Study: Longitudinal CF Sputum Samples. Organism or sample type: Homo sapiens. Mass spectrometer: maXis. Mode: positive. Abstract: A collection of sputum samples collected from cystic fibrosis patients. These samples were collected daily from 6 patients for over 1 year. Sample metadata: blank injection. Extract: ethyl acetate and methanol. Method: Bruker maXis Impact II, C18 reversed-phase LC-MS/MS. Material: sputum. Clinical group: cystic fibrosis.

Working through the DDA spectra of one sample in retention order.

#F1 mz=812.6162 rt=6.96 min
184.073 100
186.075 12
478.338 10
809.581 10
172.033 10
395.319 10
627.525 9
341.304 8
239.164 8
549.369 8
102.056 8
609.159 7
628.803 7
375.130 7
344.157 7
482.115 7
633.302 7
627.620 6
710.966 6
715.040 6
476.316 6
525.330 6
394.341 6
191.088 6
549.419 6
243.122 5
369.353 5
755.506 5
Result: Level 3: PC 38:3 | C46H86NO8P | [M+H]+. Sum composition; the individual chains are not resolved.
Assigned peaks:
  239.164 C14H23O3+
  243.122 C12H19O5+
  341.304 C21H41O3+
  369.353 C27H45+
  394.341 C21H49NO3P+
  476.316 C24H47NO6P+
  525.330 C29H50O6P+

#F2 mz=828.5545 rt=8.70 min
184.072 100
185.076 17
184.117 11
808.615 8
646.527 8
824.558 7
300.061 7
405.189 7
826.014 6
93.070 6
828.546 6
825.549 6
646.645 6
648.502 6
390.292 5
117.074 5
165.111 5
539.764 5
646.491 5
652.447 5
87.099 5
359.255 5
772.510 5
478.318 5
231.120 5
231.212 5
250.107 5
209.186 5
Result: Level 3: PC 40:9 | C48H78NO8P | [M+H]+.
Assigned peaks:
  93.070 C7H9+
  165.111 C7H17O4+
  231.212 C17H27+
  250.107 C13H16NO4+
  300.061 C12H15NO6P+
  359.255 C23H35O3+
  652.447 C40H63NO4P+
  828.546 C48H79NO8P+ (precursor)

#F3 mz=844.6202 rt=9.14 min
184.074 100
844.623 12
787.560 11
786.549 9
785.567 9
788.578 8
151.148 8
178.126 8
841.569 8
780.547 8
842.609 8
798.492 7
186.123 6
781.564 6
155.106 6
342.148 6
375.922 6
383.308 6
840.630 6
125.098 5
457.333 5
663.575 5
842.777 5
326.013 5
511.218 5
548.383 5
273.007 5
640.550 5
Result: Composition C48H88NNaO7P+; not identified further. Likely class: Glycerophospholipids. Another ion of the same compound would help confirm this.
Assigned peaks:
  151.148 C11H19+
  155.106 C9H15O2+
  787.560 C45H81NaO7P+
  844.623 C48H88NNaO7P+ (precursor)

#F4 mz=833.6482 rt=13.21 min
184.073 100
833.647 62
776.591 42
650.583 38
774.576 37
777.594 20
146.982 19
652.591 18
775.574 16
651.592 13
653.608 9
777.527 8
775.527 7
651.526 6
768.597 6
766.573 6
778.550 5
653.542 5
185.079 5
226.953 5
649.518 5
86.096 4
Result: Composition C47H91N2NaO6P+; not identified further. Likely class: Sphingolipids.
Assigned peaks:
  86.096 C5H12N+
  774.576 C44H82NNaO6P+
  775.574 C43H81N2NaO6P+
  776.591 C44H84NNaO6P+
  833.647 C47H91N2NaO6P+ (precursor)
